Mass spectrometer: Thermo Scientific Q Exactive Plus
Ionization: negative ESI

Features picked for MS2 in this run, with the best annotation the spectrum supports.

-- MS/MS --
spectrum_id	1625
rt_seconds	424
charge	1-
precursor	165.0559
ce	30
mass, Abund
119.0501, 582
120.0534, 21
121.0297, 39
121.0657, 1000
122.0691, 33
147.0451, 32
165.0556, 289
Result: Putatively 3-(3-Hydroxyphenyl)propionic acid (C9H10O3, [M-H]-): O=C(O)CCc1cccc(O)c1.
Fragment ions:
119.0501 C8H7O- (loss of CH2O2)
121.0297 C7H5O2- (loss of C2H4O)
121.0657 C8H9O- (loss of CO2)
165.0556 C9H9O3- precursor

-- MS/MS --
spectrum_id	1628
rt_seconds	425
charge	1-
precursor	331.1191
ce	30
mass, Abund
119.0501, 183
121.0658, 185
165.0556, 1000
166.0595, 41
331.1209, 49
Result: The ion is C18H19O6-. (p = 1.00).
Fragment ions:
119.0501 C8H7O-
121.0658 C8H9O-
165.0556 C9H9O3-
331.1209 C18H19O6- precursor

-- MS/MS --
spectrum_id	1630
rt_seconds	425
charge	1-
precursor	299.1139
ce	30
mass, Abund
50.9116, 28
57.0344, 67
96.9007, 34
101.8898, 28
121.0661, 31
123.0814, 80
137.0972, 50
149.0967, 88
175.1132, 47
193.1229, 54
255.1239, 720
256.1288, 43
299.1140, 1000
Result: Likely formula C14H20O7 ([M-H]-, ion C14H19O7-). (p = 0.97).
Fragment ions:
57.0344 C3H5O-
121.0661 C8H9O-
123.0814 C8H11O-
137.0972 C9H13O-
149.0967 C10H13O-
175.1132 C12H15O-
193.1229 C12H17O2-
255.1239 C13H19O5- (loss of CO2)
299.1140 C14H19O7- precursor

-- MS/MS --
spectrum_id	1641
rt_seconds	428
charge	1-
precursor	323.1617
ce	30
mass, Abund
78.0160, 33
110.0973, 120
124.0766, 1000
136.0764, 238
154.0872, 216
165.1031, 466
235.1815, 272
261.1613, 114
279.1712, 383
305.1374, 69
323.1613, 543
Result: Likely formula C16H24N2O5 ([M-H]-, ion C16H23N2O5-). (p = 0.85).
Fragment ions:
110.0973 C7H12N-
124.0766 C7H10NO-
136.0764 C8H10NO-
154.0872 C8H12NO2-
165.1031 C9H13N2O-
235.1815 C14H23N2O- (loss of C2O4)
261.1613 C15H21N2O2- (loss of CH2O3)
279.1712 C15H23N2O3- (loss of CO2)
323.1613 C16H23N2O5- precursor

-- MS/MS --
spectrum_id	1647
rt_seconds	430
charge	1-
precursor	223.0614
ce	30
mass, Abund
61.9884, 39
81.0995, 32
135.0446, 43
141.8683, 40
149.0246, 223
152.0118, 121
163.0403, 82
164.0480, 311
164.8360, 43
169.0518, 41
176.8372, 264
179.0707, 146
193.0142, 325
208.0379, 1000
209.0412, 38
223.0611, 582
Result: C11H12O5, seen as [M-H]-. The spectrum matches Sinapic acid, COc1cc(C=CC(=O)O)cc(OC)c1O (MSI level 2).
Fragment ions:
135.0446 C8H7O2- (loss of C3H4O3)
149.0246 C8H5O3- (loss of C3H6O2)
152.0118 C7H4O4-•
163.0403 C9H7O3- coumarate
164.0480 C9H8O3-•
179.0707 C10H11O3- (loss of CO2)
193.0142 C9H5O5- (loss of C2H6)
208.0379 C10H8O5-•
223.0611 C11H11O5- precursor

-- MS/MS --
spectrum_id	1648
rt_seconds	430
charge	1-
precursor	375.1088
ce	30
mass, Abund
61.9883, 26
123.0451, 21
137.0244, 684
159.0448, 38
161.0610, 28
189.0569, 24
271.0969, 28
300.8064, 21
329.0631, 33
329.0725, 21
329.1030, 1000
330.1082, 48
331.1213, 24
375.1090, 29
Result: The ion is C19H19O8-. (p = 1.00).
Fragment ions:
137.0244 C7H5O3-
329.1030 C18H17O6- (loss of CH2O2)
375.1090 C19H19O8- precursor

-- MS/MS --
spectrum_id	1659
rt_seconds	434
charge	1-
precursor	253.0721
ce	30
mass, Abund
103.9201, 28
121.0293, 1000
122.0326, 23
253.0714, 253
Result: Tentative composition C12H13O6-. (p = 0.67).
Candidates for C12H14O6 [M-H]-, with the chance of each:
4-[2-(2-hydroxyethoxy)ethoxycarbonyl]benzoic acid, O=C(O)c1ccc(C(=O)OCCOCCO)cc1, p=0.18
4-(2,4-dihydroxybutoxycarbonyl)benzoic acid, O=C(O)c1ccc(C(=O)OCC(O)CCO)cc1, p=0.03
none of these, p=0.79
Fragment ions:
121.0293 C7H5O2-
253.0714 C12H13O6- precursor

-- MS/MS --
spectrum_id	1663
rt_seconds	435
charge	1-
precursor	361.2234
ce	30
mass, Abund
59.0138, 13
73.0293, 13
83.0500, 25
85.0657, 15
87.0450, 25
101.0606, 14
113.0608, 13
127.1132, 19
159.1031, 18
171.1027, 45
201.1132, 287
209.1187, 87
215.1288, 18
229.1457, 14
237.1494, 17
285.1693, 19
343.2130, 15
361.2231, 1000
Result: Likely formula C18H34O7 ([M-H]-, ion C18H33O7-). (p = 0.91).
Fragment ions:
59.0138 C2H3O2-
73.0293 C3H5O2-
83.0500 C5H7O-
85.0657 C5H9O-
87.0450 C4H7O2-
101.0606 C5H9O2-
113.0608 C6H9O2-
127.1132 C8H15O-
159.1031 C8H15O3-
171.1027 C9H15O3-
201.1132 C10H17O4-
215.1288 C11H19O4-
343.2130 C18H31O6- (loss of H2O)
361.2231 C18H33O7- precursor

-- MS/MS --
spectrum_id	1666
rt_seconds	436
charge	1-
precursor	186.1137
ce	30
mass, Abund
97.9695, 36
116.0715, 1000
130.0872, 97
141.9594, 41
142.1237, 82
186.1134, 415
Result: Likely formula C9H17NO3 ([M-H]-, ion C9H16NO3-). Class: Carboxylic acids and derivatives. (p = 1.00).
Fragment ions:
116.0715 C5H10NO2- (loss of C4H6O)
130.0872 C6H12NO2- (loss of C3H4O)
142.1237 C8H16NO- (loss of CO2)
186.1134 C9H16NO3- precursor

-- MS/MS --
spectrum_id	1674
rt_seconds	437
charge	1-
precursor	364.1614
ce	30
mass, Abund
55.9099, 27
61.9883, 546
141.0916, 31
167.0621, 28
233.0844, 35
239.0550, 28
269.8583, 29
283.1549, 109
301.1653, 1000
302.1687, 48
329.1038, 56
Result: Precursor ion composition C15H26NO9-; no structure assigned.

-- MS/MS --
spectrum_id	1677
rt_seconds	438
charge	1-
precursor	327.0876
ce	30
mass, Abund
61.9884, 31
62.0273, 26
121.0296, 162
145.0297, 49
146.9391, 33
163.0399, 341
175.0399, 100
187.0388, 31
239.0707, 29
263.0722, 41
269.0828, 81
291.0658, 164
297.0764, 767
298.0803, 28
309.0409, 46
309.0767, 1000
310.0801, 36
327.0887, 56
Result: The ion is C18H15O6-. (p = 0.99).
Fragment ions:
121.0296 C7H5O2-
145.0297 C9H5O2-
163.0399 C9H7O3-
175.0399 C10H7O3-
291.0658 C18H11O4- (loss of 2 H2O)
297.0764 C17H13O5- (loss of CH2O)
309.0767 C18H13O5- (loss of H2O)
327.0887 C18H15O6- precursor

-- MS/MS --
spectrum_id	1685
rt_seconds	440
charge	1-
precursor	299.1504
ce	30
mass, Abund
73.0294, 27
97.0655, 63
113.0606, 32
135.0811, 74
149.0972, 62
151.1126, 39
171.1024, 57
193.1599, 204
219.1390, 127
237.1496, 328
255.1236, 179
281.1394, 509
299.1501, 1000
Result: Likely formula C15H24O6 ([M-H]-, ion C15H23O6-). (p = 0.96).
Candidates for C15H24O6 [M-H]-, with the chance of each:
3-[3,5-bis(2-carboxyethyl)cyclohexyl]propanoic acid, O=C(O)CCC1CC(CCC(=O)O)CC(CCC(=O)O)C1, p=0.07
CC(O)C1CC(=O)C(CCCCCCC(=O)O)C1C(=O)O, p=0.04
none of these, p=0.89
Fragment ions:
73.0294 C3H5O2-
97.0655 C6H9O-
113.0606 C6H9O2-
135.0811 C9H11O-
149.0972 C10H13O-
151.1126 C10H15O-
171.1024 C9H15O3-
193.1599 C13H21O-
219.1390 C14H19O2- (loss of CH4O4)
237.1496 C14H21O3- (loss of CH2O3)
255.1236 C13H19O5- (loss of C2H4O)
281.1394 C15H21O5- (loss of H2O)
299.1501 C15H23O6- precursor
